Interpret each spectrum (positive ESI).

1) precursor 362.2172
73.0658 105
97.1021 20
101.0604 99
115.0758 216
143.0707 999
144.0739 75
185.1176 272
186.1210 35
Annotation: Ion C17H32NO7+, likely [M+NH4]+ of C17H28O7; structure open. (p = 0.93). RT 757 s.
Assigned peaks: 73.0658 C4H9O+; 101.0604 C5H9O2+; 115.0758 C6H11O2+; 185.1176 C10H17O3+

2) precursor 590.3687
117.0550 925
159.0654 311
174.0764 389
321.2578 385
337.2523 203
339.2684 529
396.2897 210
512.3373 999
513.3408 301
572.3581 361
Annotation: The ion is C33H52NO8+. (p = 0.97). RT 758 s.
Assigned peaks: 117.0550 C5H9O3+; 159.0654 C7H11O4+; 174.0764 C7H12NO4+; 321.2578 C24H33+; 337.2523 C24H33O+; 339.2684 C24H35O+; 396.2897 C26H38NO2+; 512.3373 C31H46NO5+ loss of C2H6O3; 572.3581 C33H50NO7+ loss of H2O

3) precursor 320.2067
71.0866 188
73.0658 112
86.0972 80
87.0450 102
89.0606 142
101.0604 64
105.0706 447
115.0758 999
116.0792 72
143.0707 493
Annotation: Ion C15H30NO6+, likely [M+NH4]+ of C15H26O6; structure open. (p = 0.91). RT 759 s.
Assigned peaks: 71.0866 C5H11+; 73.0658 C4H9O+; 87.0450 C4H7O2+; 89.0606 C4H9O2+; 101.0604 C5H9O2+; 105.0706 C8H9+; 115.0758 C6H11O2+

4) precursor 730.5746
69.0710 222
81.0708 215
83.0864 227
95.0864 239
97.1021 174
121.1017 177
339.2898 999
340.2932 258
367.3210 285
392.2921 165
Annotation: The ion is C41H81NO7P+. (p = 1.00). RT 759 s.
Assigned peaks: 69.0710 C5H9+; 81.0708 C6H9+; 83.0864 C6H11+; 95.0864 C7H11+; 97.1021 C7H13+; 121.1017 C9H13+; 339.2898 C21H39O3+; 367.3210 C23H43O3+; 392.2921 C20H43NO4P+

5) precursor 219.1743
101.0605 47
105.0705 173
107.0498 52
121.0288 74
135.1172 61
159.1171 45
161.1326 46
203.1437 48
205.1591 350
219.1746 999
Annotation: The ion is C15H23O+. (p = 1.00). RT 761 s.
Assigned peaks: 105.0705 C8H9+; 107.0498 C7H7O+; 135.1172 C10H15+ loss of C5H8O; 159.1171 C12H15+ loss of C3H8O; 161.1326 C12H17+ loss of C3H6O; 203.1437 C14H19O+ loss of CH4; 205.1591 C14H21O+ loss of CH2; 219.1746 precursor
Chance of each structure for C15H24O2 [M+H-H2O]+: 2,6-di-tert-butyl-4-methoxyphenol, COc1cc(C(C)(C)C)c(O)c(C(C)(C)C)c1, p=0.12; 3,5-Di-tert-butyl-4-hydroxybenzyl alcohol, CC(C)(C)c1cc(CO)cc(C(C)(C)C)c1O, p=0.10; none of these, p=0.78

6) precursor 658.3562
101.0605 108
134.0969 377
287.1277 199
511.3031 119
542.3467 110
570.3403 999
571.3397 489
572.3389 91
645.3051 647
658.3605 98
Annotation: The ion is C34H53NNaO10+. Another ion of the same compound would help confirm this. (p = 0.90). RT 761 s.
Assigned peaks: 101.0605 C5H9O2+; 134.0969 C9H12N+; 287.1277 C17H19O4+; 511.3031 C29H44NaO6+; 570.3403 C31H49NNaO7+ loss of C3H4O3; 658.3605 precursor

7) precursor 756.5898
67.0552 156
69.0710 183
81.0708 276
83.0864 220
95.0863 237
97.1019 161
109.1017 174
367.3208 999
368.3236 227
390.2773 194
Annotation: Ion C43H83NO7P+, likely [M+H]+ of C43H82NO7P; structure open. Likely class: Glycerophospholipids. (p = 0.98). RT 765 s.
Assigned peaks: 67.0552 C5H7+; 69.0710 C5H9+; 81.0708 C6H9+; 83.0864 C6H11+; 95.0863 C7H11+; 97.1019 C7H13+; 109.1017 C8H13+; 367.3208 C23H43O3+; 390.2773 C20H41NO4P+

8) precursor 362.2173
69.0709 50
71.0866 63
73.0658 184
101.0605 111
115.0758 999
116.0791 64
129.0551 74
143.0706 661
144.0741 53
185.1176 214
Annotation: Ion C17H32NO7+, likely [M+NH4]+ of C17H28O7; structure open. (p = 0.94). RT 767 s.
Assigned peaks: 69.0709 C5H9+; 71.0866 C5H11+; 73.0658 C4H9O+; 101.0605 C5H9O2+; 115.0758 C6H11O2+; 129.0551 C6H9O3+; 185.1176 C10H17O3+

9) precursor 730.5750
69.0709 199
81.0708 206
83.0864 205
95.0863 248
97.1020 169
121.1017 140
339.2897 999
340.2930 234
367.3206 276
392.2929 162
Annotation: The ion is C41H81NO7P+. (p = 1.00). RT 770 s.
Assigned peaks: 69.0709 C5H9+; 81.0708 C6H9+; 83.0864 C6H11+; 95.0863 C7H11+; 97.1020 C7H13+; 121.1017 C9H13+; 339.2897 C21H39O3+; 367.3206 C23H43O3+; 392.2929 C20H43NO4P+

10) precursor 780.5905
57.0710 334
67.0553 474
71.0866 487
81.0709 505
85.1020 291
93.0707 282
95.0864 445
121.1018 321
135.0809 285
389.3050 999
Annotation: The ion is C45H83NO7P+. (p = 0.96). RT 770 s.
Assigned peaks: 67.0553 C5H7+; 71.0866 C5H11+; 81.0709 C6H9+; 85.1020 C6H13+; 93.0707 C7H9+; 95.0864 C7H11+; 121.1018 C9H13+; 135.0809 C9H11O+; 389.3050 C25H41O3+

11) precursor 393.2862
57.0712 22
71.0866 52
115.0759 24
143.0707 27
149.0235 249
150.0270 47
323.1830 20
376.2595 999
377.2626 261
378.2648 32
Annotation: Best ion formula, uncertain: C21H37N4O3+. (p = 0.64). RT 772 s.
Assigned peaks: 71.0866 C5H11+; 149.0235 C8H5O3+; 376.2595 C21H34N3O3+ loss of NH3
Chance of each structure for C21H33N3O3 [M+NH4]+: CC(C)(C)C(=O)Nc1cc(NC(=O)C(C)(C)C)cc(NC(=O)C(C)(C)C)c1, p=0.25; none of these, p=0.75

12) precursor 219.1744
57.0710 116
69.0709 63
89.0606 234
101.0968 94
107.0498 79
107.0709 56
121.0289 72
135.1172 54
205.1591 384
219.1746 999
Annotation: The ion is C15H23O+. (p = 0.98). RT 772 s.
Assigned peaks: 57.0710 C4H9+; 69.0709 C5H9+; 101.0968 C6H13O+; 107.0498 C7H7O+; 135.1172 C10H15+ loss of C5H8O; 205.1591 C14H21O+ loss of CH2; 219.1746 precursor
Chance of each structure for C15H22O [M+H]+: beta-Sinensal, C=CC(=C)CCC=C(C)CCC=C(C)C=O, p=0.23; alpha-Sinensal, C=CC(C)=CCC=C(C)CCC=C(C)C=O, p=0.06; none of these, p=0.71

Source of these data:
Source: Fusarium fujikuroi
MS platform: Q Exactive
Treatment: unconditioned medium control
Material: culture extract
Medium: high-nitrogen ICI medium (60 mM NH4NO3)
Title: Fusarium
Accession: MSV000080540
